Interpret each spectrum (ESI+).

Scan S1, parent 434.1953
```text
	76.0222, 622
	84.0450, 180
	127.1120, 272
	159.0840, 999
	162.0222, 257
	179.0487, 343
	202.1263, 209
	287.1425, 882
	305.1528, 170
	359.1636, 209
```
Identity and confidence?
Ion C18H32N3O7S+, likely [M+H]+ of C18H31N3O7S; structure open. Retention 2.4 min.
Peak assignments: m/z 76.0222 C2H6NS+ | m/z 84.0450 C4H6NO+ | m/z 127.1120 C8H15O+ | m/z 159.0840 C8H15OS+ | m/z 162.0222 C5H8NO3S+ | m/z 179.0487 C5H11N2O3S+ | m/z 202.1263 C10H20NOS+ | m/z 287.1425 C13H23N2O3S+ loss of C5H9NO4 | m/z 305.1528 C13H25N2O4S+ loss of C5H7NO3 | m/z 359.1636 C16H27N2O5S+ loss of C2H5NO2
Structure candidates for C18H31N3O7S [M+H]+, most likely first: CCCCCC(=O)CCSCC(NC(=O)CCC(N)C(=O)O)C(=O)NCC(=O)O (in silico) (0.21) | something else (0.79)

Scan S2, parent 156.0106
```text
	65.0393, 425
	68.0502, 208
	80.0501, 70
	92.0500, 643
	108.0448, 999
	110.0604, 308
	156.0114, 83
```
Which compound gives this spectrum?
The ion is C6H6NO2S+. May be an in-source fragment. Retention 2.4 min.
Peak assignments: m/z 65.0393 C5H5+ loss of CHNO2S | m/z 68.0502 C4H6N+ loss of C2O2S | m/z 80.0501 C5H6N+ loss of CO2S | m/z 92.0500 C6H6N+ loss of O2S | m/z 108.0448 C6H6NO+ loss of OS | m/z 156.0114 C6H6NO2S+ (precursor)

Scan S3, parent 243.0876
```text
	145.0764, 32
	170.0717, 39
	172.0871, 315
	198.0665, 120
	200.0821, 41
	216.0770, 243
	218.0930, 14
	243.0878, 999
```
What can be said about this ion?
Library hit: lumichrome; C12H10N4O2; [M+H]+; Cc1cc2nc3[nH]c(=O)[nH]c(=O)c3nc2cc1C. Retention 2.4 min.
Peak assignments: m/z 145.0764 C9H9N2+ loss of C3H2N2O2 | m/z 170.0717 C10H8N3+ loss of C2H3NO2 | m/z 172.0871 C10H10N3+ loss of C2HNO2 | m/z 198.0665 C11H8N3O+ loss of CH3NO | m/z 200.0821 C11H10N3O+ loss of HNCO | m/z 216.0770 C11H10N3O2+ loss of HCN | m/z 243.0878 C12H11N4O2+ (precursor)

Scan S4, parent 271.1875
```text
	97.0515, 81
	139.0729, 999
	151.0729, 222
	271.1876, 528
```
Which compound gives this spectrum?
No confident match or formula. Retention 2.4 min.

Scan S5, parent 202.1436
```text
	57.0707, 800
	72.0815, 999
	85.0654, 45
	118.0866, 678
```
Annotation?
Ion C10H20NO3+, likely [M+H]+ of C10H19NO3; structure open. Retention 2.4 min.
Peak assignments: m/z 57.0707 C4H9+ loss of C6H11NO3 | m/z 72.0815 C4H10N+ loss of C6H10O3 | m/z 85.0654 C5H9O+ loss of C5H11NO2 | m/z 118.0866 C5H12NO2+ loss of C5H8O
Structure candidates for C10H19NO3 [M+H]+, most likely first: 3-methyl-2-(2-methylbutanoylamino)butanoic acid, CCC(C)C(=O)NC(C(=O)O)C(C)C (in silico) (0.07) | CC(C)CC(=O)NC(C(=O)O)C(C)C (0.04) | something else (0.89)

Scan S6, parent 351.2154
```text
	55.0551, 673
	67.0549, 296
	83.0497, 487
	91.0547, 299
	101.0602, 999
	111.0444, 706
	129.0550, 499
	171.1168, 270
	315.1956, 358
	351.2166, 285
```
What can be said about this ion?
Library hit: CCC=CCC(O)C=CC1C(O)CC2OC(=CCCCC(=O)O)CC21; C20H30O5; [M+H]+. Retention 2.5 min.
Peak assignments: m/z 55.0551 C4H7+ from *C=CCC | m/z 67.0549 C5H7+ | m/z 83.0497 C5H7O+ | m/z 91.0547 C7H7+ | m/z 101.0602 C5H9O2+ | m/z 111.0444 C6H7O2+ | m/z 129.0550 C6H9O3+ | m/z 171.1168 C13H15+ loss of C7H16O5 | m/z 315.1956 C20H27O3+ loss of 2 H2O | m/z 351.2166 C20H31O5+ (precursor)

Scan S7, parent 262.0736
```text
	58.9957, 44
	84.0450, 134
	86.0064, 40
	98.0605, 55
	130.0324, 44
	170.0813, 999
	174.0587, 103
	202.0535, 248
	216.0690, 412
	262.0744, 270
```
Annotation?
The ion is C10H16NO5S+. Retention 2.5 min.
Peak assignments: m/z 58.9957 C2H3S+ | m/z 84.0450 C4H6NO+ loss of C6H10O4S | m/z 86.0064 C3H4NS+ loss of C7H12O5 | m/z 98.0605 C5H8NO+ loss of C5H8O4S | m/z 130.0324 C5H8NOS+ loss of C5H8O4 | m/z 170.0813 C8H12NO3+ loss of C2H4O2S | m/z 174.0587 C7H12NO2S+ loss of C3H4O3 | m/z 202.0535 C8H12NO3S+ loss of C2H4O2 | m/z 216.0690 C9H14NO3S+ loss of CH2O2 | m/z 262.0744 C10H16NO5S+ (precursor)
Structure candidates for C10H17NO6S [M+H-H2O]+, most likely first: O=C(O)CCCC(NC(CCS)C(=O)O)C(=O)O (0.06) | CSCCC(NC(CCC(=O)O)C(=O)O)C(=O)O (0.04) | something else (0.90)

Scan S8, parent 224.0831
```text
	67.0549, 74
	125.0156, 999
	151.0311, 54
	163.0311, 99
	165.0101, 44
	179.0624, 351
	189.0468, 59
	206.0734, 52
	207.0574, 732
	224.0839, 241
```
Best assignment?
Formula C12H14ClNO, ion [M+H]+. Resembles Norketamine (NC1(c2ccccc2Cl)CCCCC1=O) but not peak for peak; possibly an isomer. Retention 2.5 min.
Peak assignments: m/z 67.0549 C5H7+ loss of C7H8ClNO | m/z 125.0156 C7H6Cl+ loss of C5H9NO | m/z 151.0311 C9H8Cl+ loss of C3H7NO | m/z 163.0311 C10H8Cl+ loss of C2H7NO | m/z 165.0101 C9H6ClO+ loss of C3H9N | m/z 179.0624 C11H12Cl+ loss of CH3NO | m/z 189.0468 C12H10Cl+ loss of H2O + NH3 | m/z 206.0734 C12H13ClN+ loss of H2O | m/z 207.0574 C12H12ClO+ loss of NH3 | m/z 224.0839 C12H15ClNO+ (precursor)

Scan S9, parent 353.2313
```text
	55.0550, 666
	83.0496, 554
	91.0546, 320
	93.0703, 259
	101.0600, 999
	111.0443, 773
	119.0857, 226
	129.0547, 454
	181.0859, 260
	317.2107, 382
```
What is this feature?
The ion is C20H33O5+. Retention 2.5 min.
Peak assignments: m/z 55.0550 C4H7+ | m/z 83.0496 C5H7O+ | m/z 91.0546 C7H7+ | m/z 93.0703 C7H9+ | m/z 101.0600 C5H9O2+ | m/z 111.0443 C6H7O2+ | m/z 119.0857 C9H11+ | m/z 129.0547 C6H9O3+ | m/z 181.0859 C10H13O3+ loss of C10H20O2

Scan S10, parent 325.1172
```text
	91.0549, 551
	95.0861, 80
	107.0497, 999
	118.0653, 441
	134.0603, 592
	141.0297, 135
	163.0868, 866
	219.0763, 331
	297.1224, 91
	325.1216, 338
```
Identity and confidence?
Ion C18H17N2O4+, likely [M+H]+ of C18H16N2O4; structure open. Retention 2.5 min.
Peak assignments: m/z 91.0549 C7H7+ | m/z 95.0861 C7H11+ | m/z 107.0497 C7H7O+ | m/z 118.0653 C8H8N+ | m/z 134.0603 C8H8NO+ loss of C10H9NO3 | m/z 141.0297 C5H5N2O3+ loss of C13H12O | m/z 163.0868 C9H11N2O+ loss of C9H6O3 | m/z 219.0763 C11H11N2O3+ loss of C7H6O | m/z 325.1216 C18H17N2O4+ (precursor)

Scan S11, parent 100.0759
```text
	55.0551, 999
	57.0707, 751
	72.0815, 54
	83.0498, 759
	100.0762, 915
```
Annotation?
The ion is C5H10NO+. Retention 2.5 min.
Peak assignments: m/z 55.0551 C4H7+ loss of CH3NO | m/z 57.0707 C4H9+ loss of HNCO | m/z 72.0815 C4H10N+ loss of CO | m/z 83.0498 C5H7O+ loss of NH3 | m/z 100.0762 C5H10NO+ (precursor)

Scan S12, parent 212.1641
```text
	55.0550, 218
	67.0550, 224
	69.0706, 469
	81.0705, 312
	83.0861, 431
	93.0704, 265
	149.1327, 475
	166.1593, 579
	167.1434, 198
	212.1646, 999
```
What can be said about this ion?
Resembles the [M+H-H2O]+ spectrum of Dodecanedioic acid (O=C(O)CCCCCCCCCCC(=O)O, m/z 213.1485); the precursor differs by +HN -O. That gives C12H22NO2+. The formula is firmer than the structure. Retention 2.5 min.
Peak assignments: m/z 55.0550 C4H7+ loss of C8H15NO2 | m/z 67.0550 C5H7+ loss of C7H15NO2 | m/z 69.0706 C5H9+ loss of C7H13NO2 | m/z 81.0705 C6H9+ loss of C6H13NO2 | m/z 83.0861 C6H11+ loss of C6H11NO2 | m/z 93.0704 C7H9+ loss of C5H13NO2 | m/z 149.1327 C11H17+ loss of CH5NO2 | m/z 166.1593 C11H20N+ loss of CH2O2 | m/z 167.1434 C11H19O+ loss of CH3NO | m/z 212.1646 C12H22NO2+ (precursor)

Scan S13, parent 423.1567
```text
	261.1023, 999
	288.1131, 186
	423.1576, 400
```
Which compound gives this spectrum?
No confident match or formula. Retention 2.6 min.

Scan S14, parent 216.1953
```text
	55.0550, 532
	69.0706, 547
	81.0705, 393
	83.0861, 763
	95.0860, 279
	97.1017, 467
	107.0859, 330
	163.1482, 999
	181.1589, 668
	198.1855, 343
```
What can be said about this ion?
The ion is C12H26NO2+. Likely class: Fatty Acyls. Retention 2.6 min.
Peak assignments: m/z 55.0550 C4H7+ loss of C8H19NO2 | m/z 69.0706 C5H9+ loss of C7H17NO2 | m/z 81.0705 C6H9+ loss of C6H17NO2 | m/z 83.0861 C6H11+ loss of C6H15NO2 | m/z 95.0860 C7H11+ loss of C5H15NO2 | m/z 97.1017 C7H13+ loss of C5H13NO2 | m/z 107.0859 C8H11+ loss of C4H15NO2 | m/z 163.1482 C12H19+ loss of 2 H2O + NH3 | m/z 181.1589 C12H21O+ loss of H2O + NH3 | m/z 198.1855 C12H24NO+ loss of H2O

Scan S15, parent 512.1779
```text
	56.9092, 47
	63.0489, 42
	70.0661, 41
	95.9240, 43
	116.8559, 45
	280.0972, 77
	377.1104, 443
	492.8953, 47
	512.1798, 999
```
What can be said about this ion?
Unknown. Retention 2.6 min.

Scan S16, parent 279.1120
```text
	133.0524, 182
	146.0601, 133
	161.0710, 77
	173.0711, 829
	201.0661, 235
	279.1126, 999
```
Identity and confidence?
Ion C17H15N2O2+, likely [M+H]+ of C17H14N2O2; structure open. Retention 2.6 min.
Peak assignments: m/z 133.0524 C8H7NO+• | m/z 146.0601 C9H8NO+ loss of C8H7NO | m/z 161.0710 C9H9N2O+ loss of C8H6O | m/z 173.0711 C10H9N2O+ loss of C7H6O | m/z 201.0661 C11H9N2O2+ loss of C6H6 | m/z 279.1126 C17H15N2O2+ (precursor)
Structure candidates for C17H14N2O2 [M+H]+, most likely first: 3-benzyl-5-(4-hydroxyphenyl)-1H-pyrazin-2-one, O=c1[nH]cc(-c2ccc(O)cc2)nc1Cc1ccccc1 (0.15) | something else (0.85)

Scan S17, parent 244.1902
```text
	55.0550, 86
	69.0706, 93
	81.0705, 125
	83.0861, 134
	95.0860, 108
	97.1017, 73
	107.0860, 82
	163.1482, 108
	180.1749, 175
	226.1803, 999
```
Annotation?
Ion C13H26NO3+, likely [M+H]+ of C13H25NO3; structure open. Retention 2.6 min.
Peak assignments: m/z 55.0550 C4H7+ loss of C9H19NO3 | m/z 69.0706 C5H9+ loss of C8H17NO3 | m/z 81.0705 C6H9+ loss of C7H17NO3 | m/z 83.0861 C6H11+ loss of C7H15NO3 | m/z 95.0860 C7H11+ loss of C6H15NO3 | m/z 97.1017 C7H13+ loss of C6H13NO3 | m/z 107.0860 C8H11+ loss of C5H15NO3 | m/z 163.1482 C12H19+ loss of CH7NO3 | m/z 180.1749 C12H22N+ loss of CH2O2 + H2O | m/z 226.1803 C13H24NO2+ loss of H2O
Structure candidates for C13H25NO3 [M+H]+, most likely first: 13-amino-13-oxotridecanoic acid, NC(=O)CCCCCCCCCCCC(=O)O (in silico) (0.21) | something else (0.79)

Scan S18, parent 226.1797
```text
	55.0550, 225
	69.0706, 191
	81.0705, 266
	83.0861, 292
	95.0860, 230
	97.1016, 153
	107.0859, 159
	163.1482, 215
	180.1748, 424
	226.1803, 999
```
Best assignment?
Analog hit: FA 13:1;O2 | [M+H-H2O]+ | delta -0.9840 | +HN -O. That gives C13H24NO2+. Probably O replaced by NH (such as acid to amide); the site is not known. The formula is firmer than the structure. Possibly an in-source product of S17. Retention 2.6 min.
Peak assignments: m/z 55.0550 C4H7+ loss of C9H17NO2 | m/z 69.0706 C5H9+ loss of C8H15NO2 | m/z 81.0705 C6H9+ loss of C7H15NO2 | m/z 83.0861 C6H11+ loss of C7H13NO2 | m/z 95.0860 C7H11+ loss of C6H13NO2 | m/z 97.1016 C7H13+ loss of C6H11NO2 | m/z 107.0859 C8H11+ loss of C5H13NO2 | m/z 163.1482 C12H19+ loss of CH5NO2 | m/z 180.1748 C12H22N+ loss of CH2O2 | m/z 226.1803 C13H24NO2+ (precursor)

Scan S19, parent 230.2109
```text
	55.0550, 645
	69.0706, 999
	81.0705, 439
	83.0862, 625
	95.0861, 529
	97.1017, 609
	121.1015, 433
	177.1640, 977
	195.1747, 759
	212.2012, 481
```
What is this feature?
Ion C13H28NO2+, likely [M+H]+ of C13H27NO2; structure open. Retention 2.6 min.
Peak assignments: m/z 55.0550 C4H7+ loss of C9H21NO2 | m/z 69.0706 C5H9+ loss of C8H19NO2 | m/z 81.0705 C6H9+ loss of C7H19NO2 | m/z 83.0862 C6H11+ loss of C7H17NO2 | m/z 95.0861 C7H11+ loss of C6H17NO2 | m/z 97.1017 C7H13+ loss of C6H15NO2 | m/z 121.1015 C9H13+ loss of C4H15NO2 | m/z 177.1640 C13H21+ loss of 2 H2O + NH3 | m/z 195.1747 C13H23O+ loss of H2O + NH3 | m/z 212.2012 C13H26NO+ loss of H2O
Structure candidates for C13H27NO2 [M+H]+, most likely first: NC(=O)CCCCCCCCCCCCO (in silico) (0.07) | 13-amino-tridecanoic acid, NCCCCCCCCCCCCC(=O)O (0.05) | 12-aminotridecanoic acid, CC(N)CCCCCCCCCCC(=O)O (0.05) | something else (0.83)

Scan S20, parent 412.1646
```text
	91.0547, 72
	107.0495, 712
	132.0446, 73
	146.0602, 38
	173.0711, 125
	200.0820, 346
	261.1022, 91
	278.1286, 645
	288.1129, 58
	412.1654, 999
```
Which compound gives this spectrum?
Putatively Coelenteramide (C25H21N3O3, [M+H]+): O=C(Cc1ccc(O)cc1)Nc1ncc(-c2ccc(O)cc2)nc1Cc1ccccc1. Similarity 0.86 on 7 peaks. Retention 2.6 min.
Peak assignments: m/z 91.0547 C7H7+ benzyl/tropylium | m/z 107.0495 C7H7O+ hydroxybenzyl | m/z 200.0820 C11H10N3O+ | m/z 261.1022 C17H13N2O+ from *c1ncc(-c2ccc(O)cc2)nc1Cc1ccccc1 | m/z 412.1654 C25H22N3O3+ (precursor)

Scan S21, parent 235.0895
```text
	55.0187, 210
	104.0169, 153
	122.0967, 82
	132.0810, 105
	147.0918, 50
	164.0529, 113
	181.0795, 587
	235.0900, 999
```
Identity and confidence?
Ion C12H15N2OS+, likely [M+H]+ of C12H14N2OS; structure open. Retention 2.6 min.
Peak assignments: m/z 55.0187 C3H3O+ loss of C9H12N2S | m/z 104.0169 C3H6NOS+ loss of C9H9N | m/z 122.0967 C8H12N+ loss of C4H3NOS | m/z 132.0810 C9H10N+ loss of C3H5NOS | m/z 147.0918 C9H11N2+ loss of C3H4OS | m/z 164.0529 C9H10NS+ loss of C3H5NO | m/z 181.0795 C9H13N2S+ loss of C3H2O | m/z 235.0900 C12H15N2OS+ (precursor)
Structure candidates for C12H14N2OS [M+H]+, most likely first: 2-(2,6-dimethylphenyl)imino-1,3-thiazinan-4-one, Cc1cccc(C)c1N=C1NC(=O)CCS1 (0.49) | 2-(2,4-dimethylphenyl)imino-1,3-thiazinan-4-one, Cc1ccc(N=C2NC(=O)CCS2)c(C)c1 (0.13) | something else (0.38)

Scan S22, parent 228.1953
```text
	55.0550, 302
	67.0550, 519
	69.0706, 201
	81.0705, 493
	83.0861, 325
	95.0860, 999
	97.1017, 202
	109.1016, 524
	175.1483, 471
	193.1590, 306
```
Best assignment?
The ion is C13H26NO2+. Retention 2.7 min.
Peak assignments: m/z 55.0550 C4H7+ loss of C9H19NO2 | m/z 67.0550 C5H7+ loss of C8H19NO2 | m/z 69.0706 C5H9+ loss of C8H17NO2 | m/z 81.0705 C6H9+ loss of C7H17NO2 | m/z 83.0861 C6H11+ loss of C7H15NO2 | m/z 95.0860 C7H11+ loss of C6H15NO2 | m/z 97.1017 C7H13+ loss of C6H13NO2 | m/z 109.1016 C8H13+ loss of C5H13NO2 | m/z 175.1483 C13H19+ loss of 2 H2O + NH3 | m/z 193.1590 C13H21O+ loss of H2O + NH3

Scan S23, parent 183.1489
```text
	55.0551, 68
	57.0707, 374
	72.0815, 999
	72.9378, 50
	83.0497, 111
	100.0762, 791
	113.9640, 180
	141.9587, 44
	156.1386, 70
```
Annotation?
The ion is C10H19N2O+. Retention 2.7 min.
Peak assignments: m/z 55.0551 C4H7+ loss of C6H12N2O | m/z 57.0707 C4H9+ loss of C6H10N2O | m/z 72.0815 C4H10N+ loss of C6H9NO | m/z 83.0497 C5H7O+ loss of C5H12N2 | m/z 100.0762 C5H10NO+ loss of C5H9N | m/z 156.1386 C9H18NO+ loss of HCN

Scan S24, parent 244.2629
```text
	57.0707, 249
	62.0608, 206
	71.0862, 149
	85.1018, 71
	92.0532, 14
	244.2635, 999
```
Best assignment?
The ion is C15H34NO+. Retention 2.7 min.
Peak assignments: m/z 57.0707 C4H9+ loss of C11H25NO | m/z 62.0608 C2H8NO+ loss of C13H26 | m/z 71.0862 C5H11+ loss of C10H23NO | m/z 85.1018 C6H13+ loss of C9H21NO | m/z 244.2635 C15H34NO+ (precursor)

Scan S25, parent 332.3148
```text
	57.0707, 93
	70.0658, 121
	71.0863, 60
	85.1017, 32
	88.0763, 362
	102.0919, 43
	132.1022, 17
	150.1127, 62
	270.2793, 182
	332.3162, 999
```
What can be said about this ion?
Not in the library, but it fragments like Lauryldiethanolamine (CCCCCCCCCCCCN(CCO)CCO) offset by +58.0419 = +C3H6O. Ion C19H42NO3+, neutral C19H41NO3. The scaffold is a hypothesis. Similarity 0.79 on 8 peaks. Retention 2.7 min.
Peak assignments: m/z 57.0707 C4H9+ | m/z 70.0658 C4H8N+ | m/z 71.0863 C5H11+ | m/z 85.1017 C6H13+ | m/z 88.0763 C4H10NO+ | m/z 102.0919 C5H12NO+ | m/z 132.1022 C6H14NO2+ | m/z 270.2793 C17H36NO+ loss of C2H6O2 | m/z 332.3162 C19H42NO3+ (precursor)

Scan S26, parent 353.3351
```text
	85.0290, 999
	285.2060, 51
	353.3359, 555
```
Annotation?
Unassigned. Retention 2.7 min.

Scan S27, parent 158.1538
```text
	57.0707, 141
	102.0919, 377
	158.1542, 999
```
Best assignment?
Ion C9H20NO+, likely [M+H]+ of C9H19NO; structure open. Retention 2.7 min.
Peak assignments: m/z 57.0707 C4H9+ loss of C5H11NO | m/z 102.0919 C5H12NO+ loss of C4H8 | m/z 158.1542 C9H20NO+ (precursor)

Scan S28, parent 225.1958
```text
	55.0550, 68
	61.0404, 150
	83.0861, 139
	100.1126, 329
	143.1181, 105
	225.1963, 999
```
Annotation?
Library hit: Dicyclohexylurea; C13H24N2O; [M+H]+; O=C(NC1CCCCC1)NC1CCCCC1. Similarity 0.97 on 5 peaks. Retention 2.8 min.
Peak assignments: m/z 55.0550 C4H7+ loss of C9H18N2O | m/z 83.0861 C6H11+ from *C1CCCCC1 | m/z 100.1126 C6H14N+ from *NC1CCCCC1 | m/z 143.1181 C7H15N2O+ from *NC(=O)NC1CCCCC1 | m/z 225.1963 C13H25N2O+ (precursor)

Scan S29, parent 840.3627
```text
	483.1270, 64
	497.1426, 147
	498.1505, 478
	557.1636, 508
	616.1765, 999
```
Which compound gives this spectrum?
Unassigned. Retention 2.8 min.

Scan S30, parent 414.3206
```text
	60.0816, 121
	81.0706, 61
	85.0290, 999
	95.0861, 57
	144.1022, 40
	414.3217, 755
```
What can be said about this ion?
Lipid: CAR 16:1;O (C23H43NO5, [M+H]+). The places of the oxygens and of any double bond are not determined. Retention 2.8 min.
Peak assignments: m/z 60.0816 C3H10N+ | m/z 81.0706 C6H9+ | m/z 85.0290 C4H5O2+ | m/z 95.0861 C7H11+ | m/z 144.1022 C7H14NO2+ | m/z 414.3217 C23H44NO5+ (precursor)

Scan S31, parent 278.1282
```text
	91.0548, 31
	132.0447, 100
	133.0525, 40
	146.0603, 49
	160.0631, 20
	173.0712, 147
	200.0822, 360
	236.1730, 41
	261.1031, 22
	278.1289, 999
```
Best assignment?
C17H15N3O, [M+H]+: Coelenteramine or an isomer (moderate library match). c1(Cc2nc(-c3ccc(O)cc3)cnc2N)ccccc1. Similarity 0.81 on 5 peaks. Retention 2.8 min.
Peak assignments: m/z 132.0447 C8H6NO+ loss of C9H10N2 | m/z 146.0603 C9H8NO+ loss of C8H8N2 | m/z 173.0712 C10H9N2O+ loss of C7H7N | m/z 200.0822 C11H10N3O+ loss of C6H6 | m/z 261.1031 C17H13N2O+ loss of NH3 | m/z 278.1289 C17H16N3O+ (precursor)

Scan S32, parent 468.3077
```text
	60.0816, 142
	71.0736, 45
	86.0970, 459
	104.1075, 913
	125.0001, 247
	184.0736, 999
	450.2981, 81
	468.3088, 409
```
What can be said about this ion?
lysophosphatidylcholine; LPC 14:0; C22H46NO7P; [M+H]+. Retention 2.8 min.
Peak assignments: m/z 60.0816 C3H10N+ | m/z 86.0970 C5H12N+ | m/z 104.1075 C5H14NO+ | m/z 125.0001 C2H6O4P+ | m/z 184.0736 C5H15NO4P+ | m/z 450.2981 C22H45NO6P+ loss of H2O | m/z 468.3088 C22H47NO7P+ (precursor)

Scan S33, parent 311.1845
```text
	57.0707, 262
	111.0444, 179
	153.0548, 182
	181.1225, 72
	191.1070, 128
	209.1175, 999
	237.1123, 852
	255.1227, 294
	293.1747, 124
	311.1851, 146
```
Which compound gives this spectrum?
The ion is C17H27O5+. Retention 2.8 min.
Peak assignments: m/z 57.0707 C4H9+ | m/z 111.0444 C6H7O2+ | m/z 153.0548 C8H9O3+ loss of C9H18O2 | m/z 181.1225 C11H17O2+ loss of C6H10O3 | m/z 191.1070 C12H15O2+ loss of C5H12O3 | m/z 209.1175 C12H17O3+ loss of C5H10O2 | m/z 237.1123 C13H17O4+ loss of C4H10O | m/z 255.1227 C13H19O5+ loss of C4H8 | m/z 293.1747 C17H25O4+ loss of H2O | m/z 311.1851 C17H27O5+ (precursor)

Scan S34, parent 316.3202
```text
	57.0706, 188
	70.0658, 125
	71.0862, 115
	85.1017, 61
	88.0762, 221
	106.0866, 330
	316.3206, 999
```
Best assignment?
The ion is C19H42NO2+. Retention 2.8 min.
Peak assignments: m/z 57.0706 C4H9+ | m/z 71.0862 C5H11+ | m/z 85.1017 C6H13+ | m/z 316.3206 C19H42NO2+ (precursor)

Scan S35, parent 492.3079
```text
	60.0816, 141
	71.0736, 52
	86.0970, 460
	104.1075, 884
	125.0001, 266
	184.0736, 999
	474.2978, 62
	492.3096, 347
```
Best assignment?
Lipid: LPC 16:2 (C24H46NO7P, [M+H]+). Retention 2.8 min.
Peak assignments: m/z 60.0816 C3H10N+ | m/z 86.0970 C5H12N+ | m/z 104.1075 C5H14NO+ | m/z 125.0001 C2H6O4P+ | m/z 184.0736 C5H15NO4P+ | m/z 474.2978 C24H45NO6P+ loss of H2O | m/z 492.3096 C24H47NO7P+ (precursor)

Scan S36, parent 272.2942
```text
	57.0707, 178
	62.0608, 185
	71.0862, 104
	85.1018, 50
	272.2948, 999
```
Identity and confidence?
The ion is C17H38NO+. Retention 2.8 min.
Peak assignments: m/z 57.0707 C4H9+ | m/z 62.0608 C2H8NO+ | m/z 71.0862 C5H11+ | m/z 85.1018 C6H13+ loss of C11H25NO | m/z 272.2948 C17H38NO+ (precursor)

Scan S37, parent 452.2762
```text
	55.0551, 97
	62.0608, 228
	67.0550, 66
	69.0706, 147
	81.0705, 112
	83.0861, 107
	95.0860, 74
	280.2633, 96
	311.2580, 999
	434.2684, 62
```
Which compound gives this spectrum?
[M+H]+ of LPE 16:1, C21H42NO7P (rule-based lipid annotation). Double-bond position and branching are not determined. Retention 2.9 min.
Peak assignments: m/z 55.0551 C4H7+ | m/z 62.0608 C2H8NO+ | m/z 67.0550 C5H7+ | m/z 69.0706 C5H9+ | m/z 81.0705 C6H9+ | m/z 83.0861 C6H11+ | m/z 95.0860 C7H11+ | m/z 280.2633 C18H34NO+ loss of C3H9O6P | m/z 311.2580 C19H35O3+ loss of C2H8NO4P | m/z 434.2684 C21H41NO6P+ loss of H2O

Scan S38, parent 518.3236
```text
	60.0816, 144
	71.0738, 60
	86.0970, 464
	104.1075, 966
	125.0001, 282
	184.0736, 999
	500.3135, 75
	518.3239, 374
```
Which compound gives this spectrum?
[M+H]+ of LPC 18:3, C26H48NO7P (rule-based lipid annotation). Retention 2.9 min.
Peak assignments: m/z 60.0816 C3H10N+ | m/z 86.0970 C5H12N+ | m/z 104.1075 C5H14NO+ | m/z 125.0001 C2H6O4P+ | m/z 184.0736 C5H15NO4P+ | m/z 500.3135 C26H47NO6P+ loss of H2O | m/z 518.3239 C26H49NO7P+ (precursor)

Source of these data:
Organism: Mus musculus
MS platform: Q Exactive Plus
Preparation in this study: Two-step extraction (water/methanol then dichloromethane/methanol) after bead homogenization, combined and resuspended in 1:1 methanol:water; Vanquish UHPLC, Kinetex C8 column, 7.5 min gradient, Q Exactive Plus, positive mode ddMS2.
Sample metadata: treatment: influenza A virus infection; material: lung tissue; method: C8 reverse phase, positive polarity, ddMS2, Q Exactive Plus; latitude and longitude as deposited: 35.19 N, 97.44 W; extract: methanol-water then dichloromethane-methanol; health: influenza
Dataset: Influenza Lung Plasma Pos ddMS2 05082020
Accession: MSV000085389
